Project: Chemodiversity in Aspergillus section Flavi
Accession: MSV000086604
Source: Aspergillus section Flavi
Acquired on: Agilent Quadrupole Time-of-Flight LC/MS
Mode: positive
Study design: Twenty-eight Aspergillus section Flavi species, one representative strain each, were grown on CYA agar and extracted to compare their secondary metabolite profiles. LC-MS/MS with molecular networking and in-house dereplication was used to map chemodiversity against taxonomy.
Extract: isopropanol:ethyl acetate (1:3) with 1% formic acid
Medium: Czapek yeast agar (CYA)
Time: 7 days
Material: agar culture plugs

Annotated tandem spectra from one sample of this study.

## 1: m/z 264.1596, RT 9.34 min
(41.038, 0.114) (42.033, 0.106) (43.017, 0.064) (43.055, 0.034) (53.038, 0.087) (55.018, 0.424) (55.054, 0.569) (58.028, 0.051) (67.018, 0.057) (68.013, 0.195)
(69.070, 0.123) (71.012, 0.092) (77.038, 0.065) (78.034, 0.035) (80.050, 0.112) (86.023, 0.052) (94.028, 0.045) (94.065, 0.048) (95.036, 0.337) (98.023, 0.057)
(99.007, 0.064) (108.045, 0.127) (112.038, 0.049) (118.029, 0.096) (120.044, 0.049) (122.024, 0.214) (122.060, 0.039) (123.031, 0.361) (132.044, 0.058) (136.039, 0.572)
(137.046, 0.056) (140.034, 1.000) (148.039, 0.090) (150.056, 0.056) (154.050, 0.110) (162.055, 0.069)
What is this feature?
Ion C15H22NO3+, likely [M+H]+ of C15H21NO3; structure open. Confidence 0.97.
Chance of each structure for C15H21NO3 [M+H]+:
Pyridoxatin, C=CC1CC(C)CC(C)C1c1c(O)ccn(O)c1=O: 0.48
C=C(C)C1CCC(C)CC1c1c(O)ccn(O)c1=O: 0.06
CC1CCC2C(C1)c1c(ccn(O)c1=O)OC2(C)C: 0.06
something else: 0.40

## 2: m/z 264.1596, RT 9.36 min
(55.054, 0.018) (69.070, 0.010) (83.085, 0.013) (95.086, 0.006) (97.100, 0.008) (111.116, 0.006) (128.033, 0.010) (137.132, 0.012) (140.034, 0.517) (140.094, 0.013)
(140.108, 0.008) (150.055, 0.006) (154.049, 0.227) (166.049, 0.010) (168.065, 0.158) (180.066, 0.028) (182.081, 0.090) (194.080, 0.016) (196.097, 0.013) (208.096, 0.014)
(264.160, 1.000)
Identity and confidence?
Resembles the [M+H]+ spectrum of 2-hydroxy-6,6a,8,10-tetramethyl-6,7,8,9,10,10a-hexahydroisochromeno[4,3-c]pyridin-1-one (CC1CC(C)C2c3c(ccn(O)c3=O)OC(C)C2(C)C1, m/z 278.1751); the precursor differs by -CH2. Ion C15H22NO3+, neutral C15H21NO3. Probably one CH2 fewer (demethylated form or lower homolog); the site is not known. The link is tentative.

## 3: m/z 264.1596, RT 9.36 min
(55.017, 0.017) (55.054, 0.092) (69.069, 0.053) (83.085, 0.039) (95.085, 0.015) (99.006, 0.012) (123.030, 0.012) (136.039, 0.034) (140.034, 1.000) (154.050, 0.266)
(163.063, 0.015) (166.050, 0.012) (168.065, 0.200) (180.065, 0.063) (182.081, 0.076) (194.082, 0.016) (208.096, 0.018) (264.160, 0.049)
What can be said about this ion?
Ion formula C15H22NO3+; adduct and structure open. Confidence 0.98.

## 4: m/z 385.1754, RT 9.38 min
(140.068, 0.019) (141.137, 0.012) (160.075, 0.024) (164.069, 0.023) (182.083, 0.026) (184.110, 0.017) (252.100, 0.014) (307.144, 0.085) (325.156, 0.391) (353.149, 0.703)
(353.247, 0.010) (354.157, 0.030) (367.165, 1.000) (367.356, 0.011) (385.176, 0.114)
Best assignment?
Ion C21H25N2O5+, likely [M+H]+ of C21H24N2O5; structure open. Confidence 0.93.

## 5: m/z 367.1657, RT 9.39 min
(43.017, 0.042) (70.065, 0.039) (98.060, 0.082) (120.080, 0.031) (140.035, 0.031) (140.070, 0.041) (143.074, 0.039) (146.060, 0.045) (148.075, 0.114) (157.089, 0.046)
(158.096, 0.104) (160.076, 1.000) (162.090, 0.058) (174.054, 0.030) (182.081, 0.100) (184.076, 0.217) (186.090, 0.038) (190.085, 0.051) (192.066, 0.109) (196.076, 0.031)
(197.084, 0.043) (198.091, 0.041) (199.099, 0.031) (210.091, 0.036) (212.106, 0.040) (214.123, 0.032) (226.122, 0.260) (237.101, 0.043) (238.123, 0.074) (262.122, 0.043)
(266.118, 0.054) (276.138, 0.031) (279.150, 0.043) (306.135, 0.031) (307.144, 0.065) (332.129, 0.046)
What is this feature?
Ion C21H23N2O4+, likely [M+H]+ of C21H22N2O4; structure open. Confidence 0.95.
Chance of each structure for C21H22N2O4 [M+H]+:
Speradine a, CC(=O)C1=C(O)C2C3C4C(=O)N(C)c5cccc(c54)CC3C(C)(C)N2C1=O: 0.42
something else: 0.58

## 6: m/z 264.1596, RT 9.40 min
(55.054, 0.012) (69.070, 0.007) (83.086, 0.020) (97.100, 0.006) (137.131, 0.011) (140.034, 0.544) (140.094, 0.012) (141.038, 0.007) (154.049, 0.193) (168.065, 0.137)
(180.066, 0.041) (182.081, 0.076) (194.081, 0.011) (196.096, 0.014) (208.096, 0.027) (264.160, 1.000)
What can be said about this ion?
Ion formula C15H22NO3+; adduct and structure open. Confidence 0.98.

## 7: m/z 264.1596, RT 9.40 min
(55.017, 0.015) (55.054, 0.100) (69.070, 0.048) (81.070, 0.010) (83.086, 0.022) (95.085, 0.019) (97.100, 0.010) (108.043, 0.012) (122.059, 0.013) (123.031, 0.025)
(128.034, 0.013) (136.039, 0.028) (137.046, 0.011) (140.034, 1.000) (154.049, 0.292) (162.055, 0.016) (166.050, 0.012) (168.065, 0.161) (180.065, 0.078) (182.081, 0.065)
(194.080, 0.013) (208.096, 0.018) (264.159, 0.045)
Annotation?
Ion formula C15H22NO3+; adduct and structure open. Confidence 0.98.

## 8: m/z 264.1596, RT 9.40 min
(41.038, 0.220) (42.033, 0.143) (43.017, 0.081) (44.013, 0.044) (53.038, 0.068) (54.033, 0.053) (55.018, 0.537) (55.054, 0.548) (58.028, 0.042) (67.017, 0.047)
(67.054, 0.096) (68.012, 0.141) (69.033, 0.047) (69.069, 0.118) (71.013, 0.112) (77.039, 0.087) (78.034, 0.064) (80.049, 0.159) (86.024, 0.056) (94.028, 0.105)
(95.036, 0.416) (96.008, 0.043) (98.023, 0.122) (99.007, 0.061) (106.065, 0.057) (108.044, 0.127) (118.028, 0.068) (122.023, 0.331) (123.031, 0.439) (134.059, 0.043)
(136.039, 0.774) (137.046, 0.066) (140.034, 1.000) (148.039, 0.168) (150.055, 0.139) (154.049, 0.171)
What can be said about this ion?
Ion formula C15H22NO3+; adduct and structure open. Confidence 0.97.

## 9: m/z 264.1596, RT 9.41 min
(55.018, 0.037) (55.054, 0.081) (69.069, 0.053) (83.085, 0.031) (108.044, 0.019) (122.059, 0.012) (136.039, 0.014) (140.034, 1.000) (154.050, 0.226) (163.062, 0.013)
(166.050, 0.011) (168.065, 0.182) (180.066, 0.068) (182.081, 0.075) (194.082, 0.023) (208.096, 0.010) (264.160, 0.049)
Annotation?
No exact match. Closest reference: 2-hydroxy-6,6a,8,10-tetramethyl-6,7,8,9,10,10a-hexahydroisochromeno[4,3-c]pyridin-1-one, CC1CC(C)C2c3c(ccn(O)c3=O)OC(C)C2(C)C1 ([M+H]+ 278.1751), shifted by -14.0157 (-CH2). That gives C15H21NO3 ([M+H]+). Probably one CH2 fewer (demethylated form or lower homolog); the site is not known. Treat the relationship as a lead only.

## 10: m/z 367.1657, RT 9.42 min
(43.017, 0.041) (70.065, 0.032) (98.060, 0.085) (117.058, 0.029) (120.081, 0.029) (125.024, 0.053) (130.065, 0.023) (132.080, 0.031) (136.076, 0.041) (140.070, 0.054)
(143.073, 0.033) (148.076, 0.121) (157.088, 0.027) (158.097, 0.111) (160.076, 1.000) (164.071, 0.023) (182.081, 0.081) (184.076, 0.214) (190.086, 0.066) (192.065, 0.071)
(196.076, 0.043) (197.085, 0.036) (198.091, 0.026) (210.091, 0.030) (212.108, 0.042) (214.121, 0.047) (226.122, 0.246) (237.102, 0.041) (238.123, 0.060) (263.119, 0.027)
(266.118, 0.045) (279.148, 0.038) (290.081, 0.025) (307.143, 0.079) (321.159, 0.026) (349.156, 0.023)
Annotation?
Ion C21H23N2O4+, likely [M+H]+ of C21H22N2O4; structure open. Confidence 0.95.
Chance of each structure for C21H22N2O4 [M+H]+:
Speradine a, CC(=O)C1=C(O)C2C3C4C(=O)N(C)c5cccc(c54)CC3C(C)(C)N2C1=O: 0.42
something else: 0.58

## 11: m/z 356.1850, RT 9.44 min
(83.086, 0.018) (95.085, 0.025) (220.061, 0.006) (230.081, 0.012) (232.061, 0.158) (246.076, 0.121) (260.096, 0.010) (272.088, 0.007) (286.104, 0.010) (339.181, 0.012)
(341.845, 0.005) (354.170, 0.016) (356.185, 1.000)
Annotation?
Tentative composition C21H26NO4+. Confidence 0.88.

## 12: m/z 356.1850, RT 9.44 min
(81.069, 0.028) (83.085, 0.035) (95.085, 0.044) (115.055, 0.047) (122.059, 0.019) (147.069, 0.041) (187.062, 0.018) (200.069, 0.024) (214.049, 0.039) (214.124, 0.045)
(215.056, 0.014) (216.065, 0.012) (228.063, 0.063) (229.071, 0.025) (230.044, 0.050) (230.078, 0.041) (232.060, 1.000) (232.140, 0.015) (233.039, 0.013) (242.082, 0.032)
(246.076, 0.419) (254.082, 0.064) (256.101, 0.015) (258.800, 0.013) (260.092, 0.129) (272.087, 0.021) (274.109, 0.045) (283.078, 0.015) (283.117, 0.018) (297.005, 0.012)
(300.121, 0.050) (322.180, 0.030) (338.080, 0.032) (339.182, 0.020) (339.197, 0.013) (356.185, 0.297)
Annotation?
Ion formula C21H26NO4+; adduct and structure open. Confidence 1.00.

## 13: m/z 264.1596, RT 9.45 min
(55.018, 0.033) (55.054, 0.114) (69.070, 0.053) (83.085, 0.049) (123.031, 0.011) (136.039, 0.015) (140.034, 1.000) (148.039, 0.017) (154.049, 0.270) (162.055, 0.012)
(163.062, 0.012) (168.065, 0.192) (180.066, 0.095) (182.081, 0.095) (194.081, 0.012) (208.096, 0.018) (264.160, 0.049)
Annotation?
Level 3: related to the [M+H]+ ion of 2-hydroxy-6,6a,8,10-tetramethyl-6,7,8,9,10,10a-hexahydroisochromeno[4,3-c]pyridin-1-one, CC1CC(C)C2c3c(ccn(O)c3=O)OC(C)C2(C)C1, with -CH2 (-14.0157 Da). Likely C15H21NO3, observed as [M+H]+. Most simply one CH2 fewer (demethylated form or lower homolog), position undetermined. The formula is firmer than the structure.

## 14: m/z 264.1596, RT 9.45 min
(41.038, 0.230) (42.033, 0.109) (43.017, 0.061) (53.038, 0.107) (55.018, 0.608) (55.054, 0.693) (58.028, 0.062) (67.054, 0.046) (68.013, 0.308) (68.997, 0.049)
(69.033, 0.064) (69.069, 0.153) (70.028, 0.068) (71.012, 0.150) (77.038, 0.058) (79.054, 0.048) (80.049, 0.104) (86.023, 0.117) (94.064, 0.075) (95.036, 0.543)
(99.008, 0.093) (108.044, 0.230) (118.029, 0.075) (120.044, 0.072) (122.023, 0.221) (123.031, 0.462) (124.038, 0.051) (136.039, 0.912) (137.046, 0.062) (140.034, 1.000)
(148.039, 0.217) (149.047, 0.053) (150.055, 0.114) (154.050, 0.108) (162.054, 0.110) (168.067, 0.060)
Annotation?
Ion C15H22NO3+, likely [M+H]+ of C15H21NO3; structure open. Confidence 0.97.
Chance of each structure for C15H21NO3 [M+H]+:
Pyridoxatin, C=CC1CC(C)CC(C)C1c1c(O)ccn(O)c1=O: 0.48
C=C(C)C1CCC(C)CC1c1c(O)ccn(O)c1=O: 0.06
CC1CCC2C(C1)c1c(ccn(O)c1=O)OC2(C)C: 0.06
something else: 0.40

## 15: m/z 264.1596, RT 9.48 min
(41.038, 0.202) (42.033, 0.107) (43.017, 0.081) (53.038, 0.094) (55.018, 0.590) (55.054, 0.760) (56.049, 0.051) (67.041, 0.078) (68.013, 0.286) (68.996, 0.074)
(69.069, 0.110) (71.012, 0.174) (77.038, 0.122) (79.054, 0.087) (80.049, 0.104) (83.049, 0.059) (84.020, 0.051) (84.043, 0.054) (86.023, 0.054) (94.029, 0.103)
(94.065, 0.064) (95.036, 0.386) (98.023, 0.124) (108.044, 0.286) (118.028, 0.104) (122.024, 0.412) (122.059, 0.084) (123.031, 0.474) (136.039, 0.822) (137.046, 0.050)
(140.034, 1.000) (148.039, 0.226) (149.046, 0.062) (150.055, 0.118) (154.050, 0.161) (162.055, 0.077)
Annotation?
Ion formula C15H22NO3+; adduct and structure open. Confidence 0.97.

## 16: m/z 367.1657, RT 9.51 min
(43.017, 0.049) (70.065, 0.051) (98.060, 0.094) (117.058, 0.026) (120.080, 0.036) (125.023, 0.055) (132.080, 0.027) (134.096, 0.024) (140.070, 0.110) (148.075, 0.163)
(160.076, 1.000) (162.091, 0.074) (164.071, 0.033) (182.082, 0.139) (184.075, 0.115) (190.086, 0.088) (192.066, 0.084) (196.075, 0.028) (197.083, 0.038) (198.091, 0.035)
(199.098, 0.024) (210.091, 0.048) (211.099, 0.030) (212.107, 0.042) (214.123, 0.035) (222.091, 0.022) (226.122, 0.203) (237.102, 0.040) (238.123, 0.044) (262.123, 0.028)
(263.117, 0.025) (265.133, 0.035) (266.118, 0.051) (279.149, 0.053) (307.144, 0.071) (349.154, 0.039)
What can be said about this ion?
Ion C21H23N2O4+, likely [M+H]+ of C21H22N2O4; structure open. Confidence 0.94.
Chance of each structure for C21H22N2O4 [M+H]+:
Speradine a, CC(=O)C1=C(O)C2C3C4C(=O)N(C)c5cccc(c54)CC3C(C)(C)N2C1=O: 0.42
something else: 0.58

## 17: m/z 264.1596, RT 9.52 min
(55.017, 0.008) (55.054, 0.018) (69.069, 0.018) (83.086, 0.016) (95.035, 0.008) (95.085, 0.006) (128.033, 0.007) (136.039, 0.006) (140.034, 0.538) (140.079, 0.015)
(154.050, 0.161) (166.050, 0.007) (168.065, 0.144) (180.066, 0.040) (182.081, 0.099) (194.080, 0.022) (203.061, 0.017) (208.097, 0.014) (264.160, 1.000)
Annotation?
Level 3: related to the [M+H]+ ion of 2-hydroxy-6,6a,8,10-tetramethyl-6,7,8,9,10,10a-hexahydroisochromeno[4,3-c]pyridin-1-one, CC1CC(C)C2c3c(ccn(O)c3=O)OC(C)C2(C)C1, with -CH2 (-14.0157 Da). So [M+H]+ of C15H21NO3. Probably one CH2 fewer (demethylated form or lower homolog); the site is not known. The link is tentative.

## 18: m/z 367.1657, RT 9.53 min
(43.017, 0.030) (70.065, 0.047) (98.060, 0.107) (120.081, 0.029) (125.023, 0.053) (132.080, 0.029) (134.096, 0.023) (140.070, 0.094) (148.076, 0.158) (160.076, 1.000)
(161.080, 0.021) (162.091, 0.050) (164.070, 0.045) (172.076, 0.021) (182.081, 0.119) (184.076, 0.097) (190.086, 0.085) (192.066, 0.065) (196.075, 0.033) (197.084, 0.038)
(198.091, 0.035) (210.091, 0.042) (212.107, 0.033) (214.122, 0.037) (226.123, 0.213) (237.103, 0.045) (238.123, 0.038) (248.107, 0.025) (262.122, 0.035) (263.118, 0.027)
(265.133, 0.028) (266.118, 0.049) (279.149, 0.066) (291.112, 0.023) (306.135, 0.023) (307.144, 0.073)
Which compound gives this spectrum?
Ion C21H23N2O4+, likely [M+H]+ of C21H22N2O4; structure open. Confidence 0.94.
Chance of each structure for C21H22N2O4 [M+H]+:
Speradine a, CC(=O)C1=C(O)C2C3C4C(=O)N(C)c5cccc(c54)CC3C(C)(C)N2C1=O: 0.42
something else: 0.58
